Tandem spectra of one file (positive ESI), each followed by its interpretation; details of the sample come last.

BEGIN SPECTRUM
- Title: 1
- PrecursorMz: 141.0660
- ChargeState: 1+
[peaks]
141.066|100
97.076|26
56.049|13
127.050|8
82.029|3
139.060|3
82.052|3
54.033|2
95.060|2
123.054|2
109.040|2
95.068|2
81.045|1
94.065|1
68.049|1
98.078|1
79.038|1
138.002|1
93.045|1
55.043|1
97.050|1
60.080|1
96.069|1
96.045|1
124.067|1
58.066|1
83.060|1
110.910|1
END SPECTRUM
Composition C6H9N2O2+; not identified further. It comes off at 0.8 min.
Fragment ions: 127.050 C5H7N2O2+ loss of CH2; 123.054 C6H7N2O+ loss of H2O; 109.040 C5H5N2O+ loss of CH4O; 97.076 C5H9N2+ loss of CO2; 95.060 C5H7N2+ loss of CH2O2; 82.029 C4H4NO+ loss of C2H5NO; 81.045 C4H5N2+ loss of C2H4O2; 68.049 C4H6N+ loss of C2H3NO2; 56.049 C3H6N+ loss of C3H3NO2; 54.033 C3H4N+ loss of C3H5NO2

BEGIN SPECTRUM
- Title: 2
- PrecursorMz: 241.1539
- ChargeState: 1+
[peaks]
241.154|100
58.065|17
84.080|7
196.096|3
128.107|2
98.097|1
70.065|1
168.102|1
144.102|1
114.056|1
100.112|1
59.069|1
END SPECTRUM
Composition C12H21N2O3+; not identified further. Likely class: Carboxylic acids and derivatives. It comes off at 0.8 min.
Fragment ions: 241.154 C12H21N2O3+ (precursor); 196.096 C10H14NO3+ loss of C2H7N; 168.102 C9H14NO2+ loss of C3H7NO; 144.102 C7H14NO2+ loss of C5H7NO; 128.107 C7H14NO+; 98.097 C6H12N+; 84.080 C5H10N+; 70.065 C4H8N+; 58.065 C3H8N+
Structure candidates, most likely first: N,N-dimethyl-prolyl-proline, C[N+]1(C)CCCC1C(=O)N1CCCC1C(=O)O as [M]+: 0.30; CN(C)CCC=CC(=O)N1CCCC1C(=O)O as [M+H]+ (in silico): 0.03; other: 0.67

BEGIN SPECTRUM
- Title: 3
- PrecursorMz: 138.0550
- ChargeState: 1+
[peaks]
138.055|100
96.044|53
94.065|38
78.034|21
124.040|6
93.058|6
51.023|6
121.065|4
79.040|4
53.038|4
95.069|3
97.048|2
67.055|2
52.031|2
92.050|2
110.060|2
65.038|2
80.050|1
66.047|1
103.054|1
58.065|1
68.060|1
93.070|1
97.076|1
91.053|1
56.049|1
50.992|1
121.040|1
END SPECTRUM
[M+H]+ of C7H7NO2. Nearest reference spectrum Homarine, C[n+]1ccccc1C(=O)[O-]; the fit is partial, so an isomer is as likely. (Organoheterocyclic compounds > Pyridines and derivatives). It comes off at 0.8 min.
Fragment ions: 138.055 C7H8NO2+ (precursor); 124.040 C6H6NO2+ loss of CH2; 110.060 C6H8NO+ loss of CO; 96.044 C5H6NO+ loss of C2H2O; 94.065 C6H8N+ loss of CO2; 93.058 C6H7N+•; 78.034 C5H4N+ loss of C2H4O2; 53.038 C4H5+ loss of C3H3NO2

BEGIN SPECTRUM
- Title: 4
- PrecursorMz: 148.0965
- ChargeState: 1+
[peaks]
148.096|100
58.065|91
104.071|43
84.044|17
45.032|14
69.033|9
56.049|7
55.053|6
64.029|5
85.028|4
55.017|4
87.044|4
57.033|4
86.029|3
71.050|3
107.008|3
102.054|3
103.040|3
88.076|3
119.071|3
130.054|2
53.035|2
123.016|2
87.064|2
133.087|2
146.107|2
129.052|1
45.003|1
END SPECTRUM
Composition C6H14NO3+; not identified further. It comes off at 0.9 min.
Fragment ions: 148.096 C6H14NO3+ (precursor); 104.071 C4H10NO2+ loss of C2H4O; 87.044 C4H7O2+ loss of C2H7NO; 85.028 C4H5O2+ loss of C2H9NO; 84.044 C4H6NO+ loss of C2H8O2; 69.033 C4H5O+ loss of C2H9NO2; 58.065 C3H8N+ loss of C3H6O3; 56.049 C3H6N+ loss of C3H8O3; 55.053 C4H7+ loss of C2H7NO3; 55.017 C3H3O+ loss of C3H11NO2

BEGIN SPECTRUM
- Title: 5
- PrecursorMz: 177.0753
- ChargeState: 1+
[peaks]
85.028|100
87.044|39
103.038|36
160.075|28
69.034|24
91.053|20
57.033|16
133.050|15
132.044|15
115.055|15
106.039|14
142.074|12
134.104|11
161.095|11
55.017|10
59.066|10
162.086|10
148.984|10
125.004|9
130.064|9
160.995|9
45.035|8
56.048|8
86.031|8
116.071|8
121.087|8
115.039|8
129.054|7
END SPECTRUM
Composition C7H13O5+; not identified further. It comes off at 1.0 min.
Fragment ions: 133.050 C5H9O4+ loss of C2H4O; 129.054 C6H9O3+ loss of CH4O2; 121.087 C5H13O3+ loss of C2O2; 115.039 C5H7O3+ loss of C2H6O2; 103.038 C4H7O3+ loss of C3H6O2; 87.044 C4H7O2+ loss of C3H6O3; 85.028 C4H5O2+ loss of C3H8O3; 69.034 C4H5O+; 57.033 C3H5O+; 55.017 C3H3O+

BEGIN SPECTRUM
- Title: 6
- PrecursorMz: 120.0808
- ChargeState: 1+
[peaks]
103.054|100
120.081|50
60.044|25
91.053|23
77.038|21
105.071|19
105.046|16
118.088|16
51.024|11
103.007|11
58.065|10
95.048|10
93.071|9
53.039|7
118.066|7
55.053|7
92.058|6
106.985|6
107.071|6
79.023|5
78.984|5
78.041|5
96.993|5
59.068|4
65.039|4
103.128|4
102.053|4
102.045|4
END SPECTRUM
Composition C8H10N+; not identified further. It comes off at 1.0 min.
Fragment ions: 120.081 C8H10N+ (precursor); 103.054 C8H7+ loss of NH3; 93.071 C7H9+ loss of HCN; 91.053 C7H7+ loss of CH3N; 77.038 C6H5+ loss of C2H5N; 65.039 C5H5+ loss of C3H5N; 53.039 C4H5+ loss of C4H5N

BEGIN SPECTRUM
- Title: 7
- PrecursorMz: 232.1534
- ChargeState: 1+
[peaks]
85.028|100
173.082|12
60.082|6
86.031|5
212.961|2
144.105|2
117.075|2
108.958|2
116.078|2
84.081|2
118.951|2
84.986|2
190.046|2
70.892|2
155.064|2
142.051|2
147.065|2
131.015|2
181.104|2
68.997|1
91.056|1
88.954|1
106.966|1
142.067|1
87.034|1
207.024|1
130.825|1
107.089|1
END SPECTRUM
C11H21NO4, seen as [M+H]+: CAR 4:0. It comes off at 1.0 min.
Fragment ions: 85.028 C4H5O2+

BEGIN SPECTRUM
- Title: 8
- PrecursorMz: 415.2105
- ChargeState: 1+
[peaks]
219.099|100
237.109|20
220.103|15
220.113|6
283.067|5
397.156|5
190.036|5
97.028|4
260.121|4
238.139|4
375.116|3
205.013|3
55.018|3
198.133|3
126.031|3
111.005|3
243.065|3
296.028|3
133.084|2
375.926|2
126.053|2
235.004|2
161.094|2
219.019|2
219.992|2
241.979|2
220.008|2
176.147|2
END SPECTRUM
Composition C22H32NaO6+; not identified further. It comes off at 6.0 min.
Fragment ions: 237.109 C11H18NaO4+; 219.099 C11H16NaO3+; 97.028 C5H5O2+

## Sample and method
Sample origin: Dictyotales
MS platform: UHPLC-ESI-MS qTof
Study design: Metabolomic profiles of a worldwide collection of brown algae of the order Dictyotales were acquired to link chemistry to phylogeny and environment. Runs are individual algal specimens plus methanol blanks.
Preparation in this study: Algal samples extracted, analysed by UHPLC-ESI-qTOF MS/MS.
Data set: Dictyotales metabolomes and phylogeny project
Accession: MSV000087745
